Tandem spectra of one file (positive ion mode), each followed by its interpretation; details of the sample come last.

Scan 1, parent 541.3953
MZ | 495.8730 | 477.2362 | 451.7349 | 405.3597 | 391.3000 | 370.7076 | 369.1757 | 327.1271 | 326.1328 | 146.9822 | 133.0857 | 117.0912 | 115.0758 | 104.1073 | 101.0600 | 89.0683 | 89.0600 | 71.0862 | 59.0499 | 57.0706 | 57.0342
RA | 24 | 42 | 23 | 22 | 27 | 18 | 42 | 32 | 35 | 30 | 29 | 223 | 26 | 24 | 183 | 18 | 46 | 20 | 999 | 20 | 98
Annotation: [M+H]+ of C27H56O10: PPG (9), CC(O)COC(C)COC(C)COC(C)COC(C)COC(C)COC(C)COC(C)COC(C)CO, or an isomer much like it. Likely class: Organooxygen compounds. (p = 0.90). Retention 21.0 min.
Peaks:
117.0912: C6H13O2+
101.0600: C5H9O2+
89.0600: C4H9O2+
59.0499: C3H7O+
57.0342: C3H5O+
Candidates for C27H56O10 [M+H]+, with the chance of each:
PPG (9), CC(O)COC(C)COC(C)COC(C)COC(C)COC(C)COC(C)COC(C)COC(C)CO, p=0.46
not listed, p=0.54

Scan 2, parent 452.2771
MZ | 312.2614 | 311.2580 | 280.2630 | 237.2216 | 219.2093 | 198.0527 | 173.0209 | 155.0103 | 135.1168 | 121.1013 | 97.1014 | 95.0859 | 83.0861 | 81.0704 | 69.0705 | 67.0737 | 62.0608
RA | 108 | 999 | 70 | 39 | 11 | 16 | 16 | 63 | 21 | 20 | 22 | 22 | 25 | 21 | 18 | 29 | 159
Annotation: Fragments are those of a lysophosphatidylethanolamine. Mass fits LPE 16:1, C21H42NO7P, as [M+H]+. Retention 21.0 min.
Peaks:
311.2580: C19H35O3+
155.0103: C3H8O5P+
62.0608: C2H8NO+

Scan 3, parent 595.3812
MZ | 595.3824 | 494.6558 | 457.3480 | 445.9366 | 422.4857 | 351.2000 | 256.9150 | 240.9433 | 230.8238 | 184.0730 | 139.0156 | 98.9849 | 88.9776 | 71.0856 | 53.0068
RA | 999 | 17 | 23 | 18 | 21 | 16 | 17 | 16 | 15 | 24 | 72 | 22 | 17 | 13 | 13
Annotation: No confident match or formula. Retention 21.1 min.

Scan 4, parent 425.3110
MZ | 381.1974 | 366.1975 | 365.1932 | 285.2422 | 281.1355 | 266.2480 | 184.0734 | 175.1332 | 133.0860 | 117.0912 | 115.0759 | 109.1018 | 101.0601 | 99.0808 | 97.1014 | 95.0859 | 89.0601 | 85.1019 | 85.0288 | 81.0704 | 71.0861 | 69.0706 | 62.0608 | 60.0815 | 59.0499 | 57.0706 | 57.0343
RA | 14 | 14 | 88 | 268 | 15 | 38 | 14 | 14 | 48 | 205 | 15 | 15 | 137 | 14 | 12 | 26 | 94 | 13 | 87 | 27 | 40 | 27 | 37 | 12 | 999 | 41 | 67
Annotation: Formula C21H44O8, ion [M+H]+. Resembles PPG (7) (CC(O)COC(C)COC(C)COC(C)COC(C)COC(C)COC(C)CO) but not peak for peak; possibly an isomer. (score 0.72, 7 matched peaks). Retention 21.1 min.
Peaks:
175.1332: C9H19O3+
117.0912: C6H13O2+
115.0759: C6H11O2+
99.0808: C6H11O+
89.0601: C4H9O2+
59.0499: C3H7O+
57.0343: C3H5O+

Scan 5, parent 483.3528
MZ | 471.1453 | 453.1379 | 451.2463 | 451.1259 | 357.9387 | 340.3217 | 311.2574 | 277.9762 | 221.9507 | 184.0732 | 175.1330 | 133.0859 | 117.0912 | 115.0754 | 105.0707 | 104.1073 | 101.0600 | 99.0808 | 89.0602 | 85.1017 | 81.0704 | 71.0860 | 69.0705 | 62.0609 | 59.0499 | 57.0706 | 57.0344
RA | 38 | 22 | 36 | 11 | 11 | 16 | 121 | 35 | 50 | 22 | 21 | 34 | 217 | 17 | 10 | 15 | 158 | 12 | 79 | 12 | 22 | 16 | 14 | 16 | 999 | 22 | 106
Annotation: [M+H]+ of C24H50O9. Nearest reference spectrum PPG (8), CC(O)COC(C)COC(C)COC(C)COC(C)COC(C)COC(C)COC(C)CO; the fit is partial, so an isomer is as likely. Belongs to Organooxygen compounds. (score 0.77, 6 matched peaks). Retention 21.1 min.
Peaks:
175.1330: C9H19O3+
117.0912: C6H13O2+
115.0754: C6H11O2+
99.0808: C6H11O+
59.0499: C3H7O+
57.0344: C3H5O+

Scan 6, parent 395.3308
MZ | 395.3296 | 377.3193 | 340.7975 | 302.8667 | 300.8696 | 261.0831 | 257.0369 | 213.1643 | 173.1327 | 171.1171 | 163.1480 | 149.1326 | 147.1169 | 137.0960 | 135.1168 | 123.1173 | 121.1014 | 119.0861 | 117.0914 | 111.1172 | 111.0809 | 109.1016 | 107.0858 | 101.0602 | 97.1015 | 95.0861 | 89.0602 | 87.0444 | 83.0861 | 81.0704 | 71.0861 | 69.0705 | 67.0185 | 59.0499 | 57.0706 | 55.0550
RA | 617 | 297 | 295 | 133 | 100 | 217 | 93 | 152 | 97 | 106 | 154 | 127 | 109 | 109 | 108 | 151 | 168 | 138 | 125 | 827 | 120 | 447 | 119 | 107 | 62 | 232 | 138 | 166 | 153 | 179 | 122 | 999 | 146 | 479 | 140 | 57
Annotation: No annotation. Retention 21.1 min.

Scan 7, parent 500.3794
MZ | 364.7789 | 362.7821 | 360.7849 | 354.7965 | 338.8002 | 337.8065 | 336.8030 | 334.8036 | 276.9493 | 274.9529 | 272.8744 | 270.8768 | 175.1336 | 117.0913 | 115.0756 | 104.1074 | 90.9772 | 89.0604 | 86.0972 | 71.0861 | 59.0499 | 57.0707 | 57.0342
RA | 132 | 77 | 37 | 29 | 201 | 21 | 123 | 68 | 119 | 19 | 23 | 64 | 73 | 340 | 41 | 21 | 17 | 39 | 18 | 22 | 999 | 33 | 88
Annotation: [M+NH4]+ of C24H50O9: PPG (8), CC(O)COC(C)COC(C)COC(C)COC(C)COC(C)COC(C)COC(C)CO, or an isomer much like it. Likely class: Organooxygen compounds. (p = 0.97). Retention 21.1 min.
Peaks:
175.1336: C9H19O3+
117.0913: C6H13O2+
115.0756: C6H11O2+
59.0499: C3H7O+
57.0342: C3H5O+
Candidates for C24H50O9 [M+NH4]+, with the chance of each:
PPG (8), CC(O)COC(C)COC(C)COC(C)COC(C)COC(C)COC(C)COC(C)CO, p=0.40
CC(O)COC(C)COC(C)COC(C)COCC(C)OCC(C)OCC(C)OCC(C)O, p=0.10
not listed, p=0.50

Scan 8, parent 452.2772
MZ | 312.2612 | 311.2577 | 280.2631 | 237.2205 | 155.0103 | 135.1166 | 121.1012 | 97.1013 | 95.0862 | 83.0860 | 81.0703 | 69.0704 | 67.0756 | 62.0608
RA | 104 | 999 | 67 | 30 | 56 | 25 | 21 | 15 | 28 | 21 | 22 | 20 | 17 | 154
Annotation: LPE 16:1, C21H42NO7P, [M+H]+; lysophosphatidylethanolamine by its class-specific fragments. The chain is known only by its carbons and double bonds. Retention 21.1 min.
Peaks:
155.0103: C3H8O5P+
62.0608: C2H8NO+

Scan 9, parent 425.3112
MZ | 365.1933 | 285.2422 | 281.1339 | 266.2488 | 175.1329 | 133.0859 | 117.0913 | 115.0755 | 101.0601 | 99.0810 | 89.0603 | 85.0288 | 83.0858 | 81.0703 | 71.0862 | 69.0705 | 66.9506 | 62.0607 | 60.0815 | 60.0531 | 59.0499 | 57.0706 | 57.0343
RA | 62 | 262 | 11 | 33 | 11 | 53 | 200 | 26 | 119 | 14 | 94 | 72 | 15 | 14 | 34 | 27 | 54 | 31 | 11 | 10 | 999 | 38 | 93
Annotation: [M+H]+ of C21H44O8: PPG (7), CC(O)COC(C)COC(C)COC(C)COC(C)COC(C)COC(C)CO, or an isomer much like it. (p = 0.92). Retention 21.2 min.
Peaks:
133.0859: C6H13O3+
117.0913: C6H13O2+
101.0601: C5H9O2+
89.0603: C4H9O2+
85.0288: C4H5O2+
59.0499: C3H7O+
57.0343: C3H5O+
Candidates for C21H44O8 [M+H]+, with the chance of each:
PPG (7), CC(O)COC(C)COC(C)COC(C)COC(C)COC(C)COC(C)CO, p=0.32
CC(O)COCC(C)OCC(C)OCC(C)OCC(C)OCC(C)OCC(C)O, p=0.06
not listed, p=0.62

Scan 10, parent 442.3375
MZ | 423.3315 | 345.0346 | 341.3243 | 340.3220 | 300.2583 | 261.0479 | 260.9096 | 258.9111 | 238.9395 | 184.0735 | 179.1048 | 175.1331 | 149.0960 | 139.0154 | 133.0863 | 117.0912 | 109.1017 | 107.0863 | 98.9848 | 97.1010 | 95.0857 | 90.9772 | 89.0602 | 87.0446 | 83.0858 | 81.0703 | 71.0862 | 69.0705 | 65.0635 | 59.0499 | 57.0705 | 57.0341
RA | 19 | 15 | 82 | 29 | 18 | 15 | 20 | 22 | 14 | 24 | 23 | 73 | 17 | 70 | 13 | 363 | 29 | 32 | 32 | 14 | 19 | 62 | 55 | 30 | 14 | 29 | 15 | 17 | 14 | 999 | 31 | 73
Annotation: [M+NH4]+ of C21H44O8: PPG (7), CC(O)COC(C)COC(C)COC(C)COC(C)COC(C)COC(C)CO, or an isomer much like it. Likely class: Organooxygen compounds. (p = 0.91). Retention 21.2 min.
Peaks:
175.1331: C9H19O3+
117.0912: C6H13O2+
89.0602: C4H9O2+
59.0499: C3H7O+
57.0341: C3H5O+
Candidates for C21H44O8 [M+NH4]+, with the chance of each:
PPG (7), CC(O)COC(C)COC(C)COC(C)COC(C)COC(C)COC(C)CO, p=0.33
CC(O)COCC(C)OCC(C)OCC(C)OCC(C)OCC(C)OCC(C)O, p=0.06
not listed, p=0.61

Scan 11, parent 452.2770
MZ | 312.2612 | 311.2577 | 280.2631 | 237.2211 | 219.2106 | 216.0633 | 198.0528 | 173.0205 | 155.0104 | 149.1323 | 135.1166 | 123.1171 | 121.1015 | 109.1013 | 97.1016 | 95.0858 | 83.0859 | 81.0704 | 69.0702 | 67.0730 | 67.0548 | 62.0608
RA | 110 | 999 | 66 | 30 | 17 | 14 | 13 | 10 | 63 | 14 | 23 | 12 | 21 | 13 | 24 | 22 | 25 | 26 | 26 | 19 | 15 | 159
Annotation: Level 3: LPE 16:1 | C21H42NO7P | [M+H]+. The chain is known only by its carbons and double bonds. Retention 21.2 min.
Peaks:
155.0104: C3H8O5P+
62.0608: C2H8NO+

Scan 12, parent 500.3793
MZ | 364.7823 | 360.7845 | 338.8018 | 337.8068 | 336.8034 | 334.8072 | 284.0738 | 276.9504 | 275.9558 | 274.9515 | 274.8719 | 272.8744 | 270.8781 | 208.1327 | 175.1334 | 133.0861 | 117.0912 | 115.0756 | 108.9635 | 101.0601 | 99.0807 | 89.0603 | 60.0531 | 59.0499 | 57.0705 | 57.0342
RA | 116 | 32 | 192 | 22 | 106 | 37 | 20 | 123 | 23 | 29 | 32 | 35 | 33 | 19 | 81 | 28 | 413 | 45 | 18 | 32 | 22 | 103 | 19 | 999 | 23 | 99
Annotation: [M+NH4]+ of C24H50O9: PPG (8), CC(O)COC(C)COC(C)COC(C)COC(C)COC(C)COC(C)COC(C)CO, or an isomer much like it. Likely class: Organooxygen compounds. (p = 0.97). Retention 21.2 min.
Peaks:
175.1334: C9H19O3+
117.0912: C6H13O2+
115.0756: C6H11O2+
89.0603: C4H9O2+
59.0499: C3H7O+
57.0342: C3H5O+
Candidates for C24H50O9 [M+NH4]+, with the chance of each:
PPG (8), CC(O)COC(C)COC(C)COC(C)COC(C)COC(C)COC(C)COC(C)CO, p=0.40
CC(O)COC(C)COC(C)COC(C)COCC(C)OCC(C)OCC(C)OCC(C)O, p=0.10
not listed, p=0.50

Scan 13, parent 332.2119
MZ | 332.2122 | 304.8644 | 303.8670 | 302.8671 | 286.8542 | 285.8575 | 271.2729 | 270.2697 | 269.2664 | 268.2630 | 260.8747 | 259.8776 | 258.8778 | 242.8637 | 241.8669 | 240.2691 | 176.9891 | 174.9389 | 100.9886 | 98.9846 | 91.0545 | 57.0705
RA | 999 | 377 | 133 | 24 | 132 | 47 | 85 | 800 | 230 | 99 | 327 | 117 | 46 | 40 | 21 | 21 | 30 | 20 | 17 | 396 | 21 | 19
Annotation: No confident match or formula. Retention 21.3 min.

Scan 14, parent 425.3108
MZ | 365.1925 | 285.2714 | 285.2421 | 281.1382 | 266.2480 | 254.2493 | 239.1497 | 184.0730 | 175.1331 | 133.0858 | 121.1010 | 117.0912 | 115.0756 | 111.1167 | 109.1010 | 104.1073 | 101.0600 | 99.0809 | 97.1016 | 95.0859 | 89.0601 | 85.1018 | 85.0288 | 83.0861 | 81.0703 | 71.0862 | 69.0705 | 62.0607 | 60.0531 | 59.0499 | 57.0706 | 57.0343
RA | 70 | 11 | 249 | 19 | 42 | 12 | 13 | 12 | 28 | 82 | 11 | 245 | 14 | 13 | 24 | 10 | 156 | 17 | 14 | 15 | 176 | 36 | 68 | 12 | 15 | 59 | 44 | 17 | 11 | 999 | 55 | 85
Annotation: Tentative: PPG (7) (C21H44O8, [M+H]+), CC(O)COC(C)COC(C)COC(C)COC(C)COC(C)COC(C)CO, or a close isomer. (Organic oxygen compounds / Organooxygen compounds). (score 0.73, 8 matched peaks). Retention 21.3 min.
Peaks:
175.1331: C9H19O3+
117.0912: C6H13O2+
115.0756: C6H11O2+
99.0809: C6H11O+
89.0601: C4H9O2+
59.0499: C3H7O+
57.0343: C3H5O+

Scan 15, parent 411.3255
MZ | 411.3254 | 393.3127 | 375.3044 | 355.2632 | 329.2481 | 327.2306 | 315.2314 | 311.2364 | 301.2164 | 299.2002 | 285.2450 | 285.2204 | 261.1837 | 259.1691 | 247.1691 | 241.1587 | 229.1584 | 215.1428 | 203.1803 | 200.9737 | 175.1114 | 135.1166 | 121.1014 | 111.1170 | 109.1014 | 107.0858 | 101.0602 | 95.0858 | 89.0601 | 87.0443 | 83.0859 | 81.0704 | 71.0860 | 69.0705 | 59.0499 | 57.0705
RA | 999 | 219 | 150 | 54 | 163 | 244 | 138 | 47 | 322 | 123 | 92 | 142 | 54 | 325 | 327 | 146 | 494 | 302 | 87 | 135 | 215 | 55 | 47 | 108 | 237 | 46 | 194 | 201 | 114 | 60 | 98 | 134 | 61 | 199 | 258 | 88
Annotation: Ion formula C28H43O2+; adduct and structure open. (p = 0.99). Retention 21.3 min.
Peaks:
411.3254: C28H43O2+ (precursor)
375.3044: C28H39+
355.2632: C24H35O2+
329.2481: C22H33O2+
301.2164: C20H29O2+
259.1691: C17H23O2+
247.1691: C16H23O2+
241.1587: C17H21O+
229.1584: C16H21O+
215.1428: C15H19O+
203.1803: C15H23+
175.1114: C12H15O+
135.1166: C10H15+
121.1014: C9H13+
111.1170: C8H15+
109.1014: C8H13+
107.0858: C8H11+
101.0602: C5H9O2+
95.0858: C7H11+
87.0443: C4H7O2+
83.0859: C6H11+
81.0704: C6H9+
71.0860: C5H11+
69.0705: C5H9+
59.0499: C3H7O+
57.0705: C4H9+

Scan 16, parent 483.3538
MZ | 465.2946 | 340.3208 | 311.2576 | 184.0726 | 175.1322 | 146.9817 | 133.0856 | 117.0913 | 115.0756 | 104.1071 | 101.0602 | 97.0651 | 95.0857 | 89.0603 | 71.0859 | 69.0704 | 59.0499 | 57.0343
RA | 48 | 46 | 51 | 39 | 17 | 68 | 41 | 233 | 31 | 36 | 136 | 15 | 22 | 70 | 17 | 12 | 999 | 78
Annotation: C24H50O9, [M+H]+: PPG (8) or an isomer (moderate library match). CC(O)COC(C)COC(C)COC(C)COC(C)COC(C)COC(C)COC(C)CO. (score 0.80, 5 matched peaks). Retention 21.3 min.
Peaks:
117.0913: C6H13O2+
115.0756: C6H11O2+
59.0499: C3H7O+
57.0343: C3H5O+

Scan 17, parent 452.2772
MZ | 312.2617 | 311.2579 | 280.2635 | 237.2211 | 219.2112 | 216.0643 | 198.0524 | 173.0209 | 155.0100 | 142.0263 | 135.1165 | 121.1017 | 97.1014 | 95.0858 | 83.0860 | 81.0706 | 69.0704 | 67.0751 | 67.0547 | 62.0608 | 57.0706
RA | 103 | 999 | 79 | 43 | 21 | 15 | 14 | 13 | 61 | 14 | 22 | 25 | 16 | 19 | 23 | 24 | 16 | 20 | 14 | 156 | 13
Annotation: [M+H]+ of LPE 16:1, C21H42NO7P (rule-based lipid annotation). Retention 21.3 min.
Peaks:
311.2579: C19H35O3+
280.2635: C18H34NO+
237.2211: C16H29O+
155.0100: C3H8O5P+
62.0608: C2H8NO+

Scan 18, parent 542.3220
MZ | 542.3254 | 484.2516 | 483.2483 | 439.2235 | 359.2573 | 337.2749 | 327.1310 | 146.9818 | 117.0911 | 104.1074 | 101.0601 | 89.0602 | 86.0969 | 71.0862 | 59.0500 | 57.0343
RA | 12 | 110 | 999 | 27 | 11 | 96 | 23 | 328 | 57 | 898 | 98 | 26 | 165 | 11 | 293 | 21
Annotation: Ion C26H50NNaO7P+, likely [M+Na]+ of C26H50NO7P; structure open. Likely class: Glycerophospholipids. (p = 0.97). Retention 21.3 min.
Peaks:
542.3254: C26H50NNaO7P+ (precursor)
483.2483: C23H41NaO7P+
337.2749: C21H37O3+
146.9818: C2H5NaO4P+
117.0911: C6H13O2+
104.1074: C5H14NO+
101.0601: C5H9O2+
86.0969: C5H12N+
59.0500: C3H7O+

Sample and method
Sample origin: Bathymodiolus azoricus
Instrument: Q Exactive
Preparation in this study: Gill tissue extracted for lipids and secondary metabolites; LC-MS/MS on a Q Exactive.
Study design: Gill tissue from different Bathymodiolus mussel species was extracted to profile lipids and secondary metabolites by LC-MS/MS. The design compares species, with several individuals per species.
Material: gill tissue
Data set: Bathymodiolus comp
